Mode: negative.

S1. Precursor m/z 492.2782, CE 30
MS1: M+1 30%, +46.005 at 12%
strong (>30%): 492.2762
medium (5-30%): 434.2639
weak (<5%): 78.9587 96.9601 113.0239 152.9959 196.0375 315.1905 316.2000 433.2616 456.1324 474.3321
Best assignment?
Unknown. Eluted at 5.4 min.

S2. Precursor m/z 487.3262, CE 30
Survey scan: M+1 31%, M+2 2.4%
strong (>30%): 487.3265 [precursor]
medium (5-30%): 75.0087 [C2H3O3-] 85.0294 [C4H5O2-] 113.0242 [C5H5O3-]
weak (<5%): 57.0346 59.0137 [C2H3O2-] 71.0137 [C3H3O2-] 72.9930 [C2HO3-] 87.0087 [C3H3O3-] 89.0244 [C3H5O3-] 95.0139 [C5H3O2-] 99.0087 101.0241 [C4H5O3-] 103.0035 [C3H3O4-] 116.0115 129.0195 [C5H5O4-] 131.0343 132.0059 157.0135 [C6H5O5-] 175.0240 [C6H7O6-] 193.0341 [C6H9O7-] 369.2995 [C22H41O4- (loss of C4H6O4)] 443.3165 469.3171 [C26H45O7- (loss of H2O)]
What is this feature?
Likely formula C26H48O8 ([M-H]-, ion C26H47O8-). (p = 0.89). Eluted at 5.4 min.

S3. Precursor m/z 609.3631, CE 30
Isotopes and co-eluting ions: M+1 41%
strong (>30%): 113.0242 [C5H5O3-] 433.3317 [C27H45O4- (loss of C6H8O6)] 609.3632 [precursor]
medium (5-30%): 75.0086 [C2H3O3-] 85.0294 [C4H5O2-] 95.0135 [C5H3O2-] 99.0086 [C4H3O3-] 103.0034 [C3H3O4-] 117.0190 [C4H5O4-] 175.0245 [C6H7O6-] 591.3514 [C33H51O9- (loss of H2O)]
weak (<5%): 71.0136 72.9931 87.0086 89.0241 114.0275 115.0034 116.9281 129.0187 [C5H5O4-] 135.0449 [C8H7O2-] 152.9956 157.0137 [C6H5O5-] 193.0346 236.9255 433.3891 434.3331 495.2066 501.1771
What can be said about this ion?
The ion is C33H53O10-. (p = 0.99). Eluted at 5.5 min.

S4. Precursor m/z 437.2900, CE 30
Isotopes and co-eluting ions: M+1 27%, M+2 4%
strong (>30%): 391.2835 [C24H39O4- (loss of CH2O2)]
weak (<5%): 392.2876 409.2950
Best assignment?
The ion is C25H41O6-. Likely class: Steroids and steroid derivatives. (p = 1.00). Eluted at 5.4 min.

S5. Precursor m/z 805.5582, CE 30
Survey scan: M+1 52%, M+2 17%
strong (>30%): 805.5573 [precursor]
medium (5-30%): 391.2843 [C24H39O4-]
weak (<5%): 255.2328 [C16H31O2-] 281.2487 [C18H33O2-] 413.2664 [C24H38NaO4-]
Best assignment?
The ion is C48H78NaO8-. Another ion of the same compound would help confirm this. (p = 0.93). Eluted at 5.4 min.

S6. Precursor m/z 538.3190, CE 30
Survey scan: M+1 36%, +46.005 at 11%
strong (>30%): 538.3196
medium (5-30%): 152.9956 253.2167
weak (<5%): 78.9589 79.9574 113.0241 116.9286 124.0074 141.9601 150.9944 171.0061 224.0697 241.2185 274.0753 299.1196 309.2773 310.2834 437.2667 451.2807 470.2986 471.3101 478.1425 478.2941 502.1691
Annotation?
Not annotated. Eluted at 5.4 min.

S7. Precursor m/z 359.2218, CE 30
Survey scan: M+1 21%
strong (>30%): 359.2222 [precursor]
medium (5-30%): 193.1242 341.2113 [C22H29O3- (loss of H2O)]
weak (<5%): 57.0345 [C3H5O-] 58.0317 59.0138 [C2H3O2-] 69.0345 [C4H5O-] 83.0502 [C5H7O-] 93.0717 [C7H9-] 97.0291 [C5H5O2-] 97.0658 [C6H9O-] 100.9337 107.0869 [C8H11-] 111.0819 [C7H11O-] 122.0374 [C7H6O2-•] 137.0969 [C9H13O-] 147.1174 [C11H15-] 161.1337 [C12H17- (loss of C10H14O4)] 162.9983 279.2113 [C21H27- (loss of CH4O4)] 297.2226 [C21H29O- (loss of CH2O3)] 315.2350
Identity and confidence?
Likely formula C22H32O4 ([M-H]-, ion C22H31O4-). (p = 0.97). Eluted at 5.4 min.

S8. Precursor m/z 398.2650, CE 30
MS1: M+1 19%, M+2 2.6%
strong (>30%): 114.0195 [C4H4NO3-] 283.2385 [C16H31N2O2- (loss of C4H5NO3)] 398.2651 [precursor]
medium (5-30%): 73.0406 [C2H5N2O-] 96.0090 [C4H2NO2-] 131.0460 [C4H7N2O3-]
weak (<5%): 70.0297 [C3H4NO-] 113.0357 124.0070 144.0773 284.2421 380.2554
Annotation?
The ion is C20H36N3O5-. Likely class: Carboxylic acids and derivatives. (p = 1.00). Eluted at 5.4 min.

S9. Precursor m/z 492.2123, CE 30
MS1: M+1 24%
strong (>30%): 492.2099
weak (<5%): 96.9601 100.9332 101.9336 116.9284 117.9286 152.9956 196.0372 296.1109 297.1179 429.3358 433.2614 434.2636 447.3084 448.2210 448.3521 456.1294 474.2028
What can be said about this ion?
Unknown. Eluted at 5.4 min.

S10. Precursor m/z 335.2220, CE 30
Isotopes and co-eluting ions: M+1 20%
strong (>30%): 59.0138 [C2H3O2-] 167.1068 [C10H15O2- (loss of C10H16O2)] 193.1232 [C12H17O2- (loss of C8H14O2)] 209.1186 [C12H17O3- (loss of C8H14O)] 273.2217 [C19H29O- (loss of CH2O3)] 335.2244 [precursor]
medium (5-30%): 57.0346 [C3H5O-] 60.9854 69.0345 [C4H5O-] 83.0501 [C5H7O-] 96.9601 113.0974 [C7H13O-] 133.8286 139.1136 141.0211 153.0914 [C9H13O2- (loss of C11H18O2)] 165.1282 [C11H17O- (loss of C9H14O3)] 173.1352 179.1071 [C11H15O2- (loss of C9H16O2)] 181.1228 [C11H17O2- (loss of C9H14O2)] 189.1282 [C13H17O- (loss of C7H14O3)] 191.1081 [C12H15O2- (loss of C8H16O2)] 191.1440 [C13H19O- (loss of C7H12O3)] 195.1034 207.1391 [C13H19O2- (loss of C7H12O2)] 223.1339 [C13H19O3- (loss of C7H12O)] 235.1340 [C14H19O3- (loss of C6H12O)] 255.2111 [C19H27- (loss of CH4O4)] 289.0703 317.2118 [C20H29O3- (loss of H2O)]
Identity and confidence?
The ion is C20H31O4-. Likely class: Fatty Acyls. (p = 1.00). Eluted at 5.4 min.

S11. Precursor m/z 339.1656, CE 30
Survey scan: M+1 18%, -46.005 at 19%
strong (>30%): 293.1602 [C13H25O7- (loss of CH2O2)]
medium (5-30%): 146.9385 275.1498 [C13H23O6- (loss of CH2O2 + H2O)]
weak (<5%): 106.8803 199.8515 235.0828 294.1604 339.1662 [precursor]
Identity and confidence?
Precursor ion composition C14H27O9-; no structure assigned. Eluted at 5.4 min.

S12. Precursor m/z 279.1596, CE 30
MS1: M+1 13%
strong (>30%): 233.1543 [C15H21O2- (loss of CH2O2)] 261.1494 [C16H21O3- (loss of H2O)] 279.1597 [precursor]
medium (5-30%): 72.9929 [C2HO3-] 134.8945 136.8912 235.1692 [C15H23O2- (loss of CO2)] 237.2221 241.7935 243.7901
weak (<5%): 50.0661 96.9602 108.1179 135.8947 205.1604 234.1565 242.7925 261.1848
Best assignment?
The ion is C16H23O4-. (p = 1.00). Eluted at 5.4 min.

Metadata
Species: Mus musculus
MS platform: Thermo Orbitrap Exploris 120
Preparation in this study: Ileal contents extracted with 80% methanol-water by vortex and ultrasonication at low temperature; ACQUITY UPLC HSS T3 column; Thermo Orbitrap Exploris 120, DDA, positive and negative HESI modes; QC injected periodically.
Strain: C57BL/6J
Time: 8 weeks
Extract: 80% methanol-water
Material: ileal contents
Dose: 24 mg/kg
Treatment: sodium fluoride (gavage)
Study: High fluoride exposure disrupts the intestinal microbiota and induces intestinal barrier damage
